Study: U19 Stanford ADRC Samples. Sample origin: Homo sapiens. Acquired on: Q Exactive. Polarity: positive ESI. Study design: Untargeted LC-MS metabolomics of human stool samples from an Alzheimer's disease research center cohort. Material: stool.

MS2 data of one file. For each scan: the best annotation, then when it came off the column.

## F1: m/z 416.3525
55.0548	4	C4H7+
67.0547	4	C5H7+
69.0702	8	C5H9+
80.0497	13	C5H6N+
81.0701	4	C6H9+
83.0859	4	C6H11+
94.0653	4	C6H8N+
119.0859	8	C9H11+
120.0813	4	C8H10N+
120.0891	5
136.1126	5	C9H14N+
138.0553	13	C7H8NO2+
148.1125	5	C10H14N+
150.1278	4	C10H16N+
166.1228	4	C10H16NO+
182.1181	3	C10H16NO2+
191.1067	3	C12H15O2+
194.1181	58	C11H16NO2+
195.1216	5
198.9566	3
301.9726	3
324.7121	3
345.2118	4
362.7564	4
370.3471	15	C26H44N+ (CH2O2 lost)
375.3012	4
396.9273	3
416.3525	100	precursor
Which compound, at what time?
Likely formula C27H45NO2 ([M+H]+, ion C27H46NO2+). Retention 7.57 min.

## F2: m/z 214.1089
58.0657	11	C3H8N+ (C8H4N4 lost)
59.0610	11	C2H7N2+ (C9H5N3 lost)
81.0451	13	C4H5N2+ (C7H7N3 lost)
83.0607	11	C4H7N2+ (C7H5N3 lost)
107.0608	11	C6H7N2+ (C5H5N3 lost)
110.0718	10	C5H8N3+ (C6H4N2 lost)
122.0716	35	C6H8N3+ (C5H4N2 lost)
131.9303	16
132.0559	60	C7H6N3+ (C4H6N2 lost)
133.0640	16	C7H7N3+•
133.9308	12
134.0720	17	C7H8N3+ (C4H4N2 lost)
136.0874	18	C7H10N3+ (C4H2N2 lost)
137.0965	10
146.0717	19	C8H8N3+ (C3H4N2 lost)
147.0670	13	C7H7N4+ (C4H5N lost)
149.0829	11	C7H9N4+ (C4H3N lost)
149.9408	16
151.9415	14
154.1230	17
173.0828	100	C9H9N4+ (C2H3N lost)
174.0779	22	C8H8N5+ (C3H4 lost)
174.0906	58	C9H10N4+•
175.0861	11
175.0985	19	C9H11N4+ (C2HN lost)
187.0986	13	C10H11N4+ (HCN lost)
192.0201	24
214.1092	59	precursor
Identity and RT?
The ion is C11H12N5+. Retention 7.61 min.

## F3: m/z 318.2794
55.0183	2	C3H3O+
55.0547	2	C4H7+
57.0703	2	C4H9+
67.0546	6	C5H7+
69.0703	11	C5H9+
79.0545	5	C6H7+
81.0337	4	C5H5O+
81.0700	5	C6H9+
83.0856	2	C6H11+
84.0809	4	C5H10N+
86.0965	14	C5H12N+
90.9768	2
91.8914	2
93.0700	4	C7H9+
95.0493	2	C6H7O+
95.0856	7	C7H11+
97.0650	2	C6H9O+
98.0599	2	C5H8NO+
107.0856	3	C8H11+
109.1013	4	C8H13+
112.0759	25	C6H10NO+
113.0790	2
121.1014	6	C9H13+ (C12H23NO lost)
123.1169	2	C9H15+ (C12H21NO lost)
135.1171	3	C10H15+ (C11H21NO lost)
140.1075	4	C8H14NO+ (C13H22 lost)
149.1327	2	C11H17+ (C10H19NO lost)
318.2793	100	precursor
Identity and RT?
The ion is C21H36NO+. Likely class: Piperidines. Retention 6.86 min.

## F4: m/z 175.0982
68.0499	9	C4H6N+ (C5H5N3 lost)
81.0450	5	C4H5N2+ (C5H6N2 lost)
82.0528	26
83.0606	10	C4H7N2+ (C5H4N2 lost)
86.0238	6
93.0449	14	C5H5N2+ (C4H6N2 lost)
94.0527	21	C5H6N2+•
95.0605	23	C5H7N2+ (C4H4N2 lost)
97.0761	10	C5H9N2+ (C4H2N2 lost)
107.0605	5	C6H7N2+ (C3H4N2 lost)
108.0558	5	C5H6N3+ (C4H5N lost)
108.0683	7
109.0763	9	C6H9N2+ (C3H2N2 lost)
110.0716	8	C5H8N3+ (C4H3N lost)
120.0560	8	C6H6N3+ (C3H5N lost)
122.0715	7	C6H8N3+ (C3H3N lost)
134.0716	52	C7H8N3+ (C2H3N lost)
135.0669	18	C6H7N4+ (C3H4 lost)
135.0794	100	C7H9N3+•
136.0749	12
136.0873	28	C7H10N3+ (C2HN lost)
137.0827	18	C6H9N4+ (C3H2 lost)
137.0951	6
148.0872	6	C8H10N3+ (HCN lost)
149.0826	7	C7H9N4+ (C2H2 lost)
159.0665	5	C8H7N4+ (CH4 lost)
161.0824	19	C8H9N4+ (CH2 lost)
175.0981	24	precursor
Which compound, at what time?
The ion is C9H11N4+. Retention 7.36 min.

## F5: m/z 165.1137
59.0609	4
83.0606	7	C4H7N2+ (C4H6N2 lost)
107.0605	6	C6H7N2+ (C2H6N2 lost)
120.0810	10
122.0716	9	C6H8N3+ (C2H5N lost)
124.0873	100	C6H10N3+ (C2H3N lost)
125.0713	7
125.0825	20	C5H9N4+ (C3H4 lost)
148.0872	9	C8H10N3+ (NH3 lost)
165.1138	15	precursor
Identity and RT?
The ion is C8H13N4+. Retention 7.03 min.

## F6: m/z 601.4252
57.0705	8	C4H9+
81.0701	9	C6H9+
91.8918	8
93.0700	18	C7H9+
95.0857	13	C7H11+
105.0701	18	C8H9+
107.0856	11	C8H11+
109.1014	9	C8H13+
119.0858	25	C9H11+
121.1016	16	C9H13+
123.0805	8	C8H11O+
125.0601	8	C7H9O2+
133.1015	11	C10H13+
135.1168	8	C10H15+
137.0964	13	C9H13O+
145.1017	18	C11H13+
147.0808	21	C10H11O+
147.1173	8	C11H15+
151.0755	9	C9H11O2+
157.1013	15	C12H13+
159.1170	14	C12H15+
163.1121	18	C11H15O+
165.0912	79	C10H13O2+
166.0947	7
197.1332	8	C15H17+
203.1436	29	C14H19O+
221.1538	100	C14H21O2+
222.1571	17
Which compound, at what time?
The ion is C40H57O4+. Likely class: Prenol lipids. Retention 7.07 min.

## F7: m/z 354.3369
57.0704	9	C4H9+
59.9466	6
62.0605	100	C2H8NO+
69.0702	7	C5H9+
71.8981	8
78.0911	7
80.9481	8
82.9451	22
90.9768	30
94.1226	6
95.0855	7	C7H11+
135.0444	17
135.1172	9	C10H15+
136.8631	7
153.1364	7
158.9638	15
308.9006	15
338.9198	8
354.3373	21	precursor
Which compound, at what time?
Lipid: NAE 20:1 (C22H43NO2, [M+H]+). Retention 6.90 min.

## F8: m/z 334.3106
55.0548	5	C4H7+
57.0704	13	C4H9+
67.0546	9	C5H7+
69.0703	6	C5H9+
72.0448	1	C3H6NO+
74.0968	3	C4H12N+
79.0545	3	C6H7+
81.0337	3	C5H5O+
81.0701	12	C6H9+
83.0857	5	C6H11+
93.0700	3	C7H9+
95.0492	1	C6H7O+
95.0856	11	C7H11+
97.1013	3	C7H13+
98.0602	1	C5H8NO+
107.0857	3	C8H11+
109.1014	7	C8H13+
110.0602	2	C6H8NO+
121.1014	4	C9H13+
123.1171	3	C9H15+
128.1074	1	C7H14NO+
135.1171	2	C10H15+ (C12H25NO lost)
137.1328	1	C10H17+ (C12H23NO lost)
142.1232	1	C8H16NO+ (C14H24 lost)
154.1229	1	C9H16NO+ (C13H24 lost)
166.1228	2	C10H16NO+ (C12H24 lost)
261.2219	1	C18H29O+ (C4H11N lost)
334.3107	100	precursor
Identity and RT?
The ion is C22H40NO+. Retention 7.04 min.

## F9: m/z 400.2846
69.0702	7
81.0701	3	C6H9+
84.0809	44	C5H10N+
86.0966	100	C5H12N+
87.1000	4
95.0856	5
98.0966	35	C6H12N+
109.1015	3
112.0759	13	C6H10NO+
135.0444	83	C8H7O2+
136.0479	9
278.2480	8	C18H32NO+ (C7H6O2 lost)
400.2847	86	precursor
Identity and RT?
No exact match. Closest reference: piperettine, O=C(CCCCC=Cc1ccc2c(c1)OCO2)N1CCCCC1 ([M+H]+ 316.1907), shifted by +84.0939 (+C6H12). Formula C25H37NO3, [M+H]+. The formula is firmer than the structure. Retention 6.75 min.

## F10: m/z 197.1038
56.0501	14	C3H6N+ (C5H7N3O2 lost)
59.0609	19	C2H7N2+ (C6H6N2O2 lost)
69.0451	16	C3H5N2+ (C5H8N2O2 lost)
70.0655	18	C4H8N+ (C4H5N3O2 lost)
83.0606	10	C4H7N2+ (C4H6N2O2 lost)
85.0762	26	C4H9N2+ (C4H4N2O2 lost)
87.0554	23	C3H7N2O+ (C5H6N2O lost)
95.0606	14	C5H7N2+ (C3H6N2O2 lost)
98.0714	15	C4H8N3+ (C4H5NO2 lost)
110.0714	81	C5H8N3+ (C3H5NO2 lost)
111.0919	16	C6H11N2+ (C2H2N2O2 lost)
112.0872	32	C5H10N3+ (C3H3NO2 lost)
113.0824	61	C4H9N4+ (C4H4O2 lost)
113.1076	11	C6H13N2+ (C2N2O2 lost)
114.1029	13	C5H12N3+ (C3HNO2 lost)
124.0871	10	C6H10N3+ (C2H3NO2 lost)
126.0665	15	C5H8N3O+ (C3H5NO lost)
137.0827	45	C6H9N4+ (C2H4O2 lost)
138.1030	24	C7H12N3+ (CHNO2 lost)
151.0981	100	C7H11N4+ (CH2O2 lost)
153.1137	20	C7H13N4+ (CO2 lost)
155.0679	10
155.0928	78	C6H11N4O+ (C2H2O lost)
179.0931	56	C8H11N4O+ (H2O lost)
179.1296	16
180.0966	14
181.1450	12
197.1038	13	precursor
Annotation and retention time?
Tentative composition C8H13N4O2+. Retention 7.60 min.

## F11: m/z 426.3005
67.0547	7	C5H7+
69.0704	15	C5H9+
79.0546	4	C6H7+
81.0703	9	C6H9+
83.0857	5	C6H11+
91.8921	6
93.0701	9	C7H9+
95.0856	15	C7H11+
97.1015	5
100.1121	16	C6H14N+
109.1016	10	C8H13+
121.1016	9	C9H13+
123.0446	8	C7H7O2+
123.1172	7	C9H15+
131.0497	9	C9H7O+
135.0444	100	C8H7O2+
135.1172	8	C10H15+
136.0476	6
149.0600	8	C9H9O2+
161.0602	13	C10H9O2+
163.0757	5	C10H11O2+
165.0912	24	C10H13O2+
175.0759	9	C11H11O2+
304.2639	4	C20H34NO+ (C7H6O2 lost)
311.2013	9	C21H27O2+ (C6H13NO lost)
339.1959	22	C22H27O3+ (C5H13N lost)
340.1991	7
426.3002	29	precursor
Which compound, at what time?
Level 3: related to the [M+H]+ ion of Brachystamide b, CC(C)CNC(=O)C=CC=CCCCCCCCCC=Cc1ccc2c(c1)OCO2, with +CH2 (+14.0157 Da). That gives C27H39NO3 ([M+H]+). The link is tentative. Retention 6.80 min.
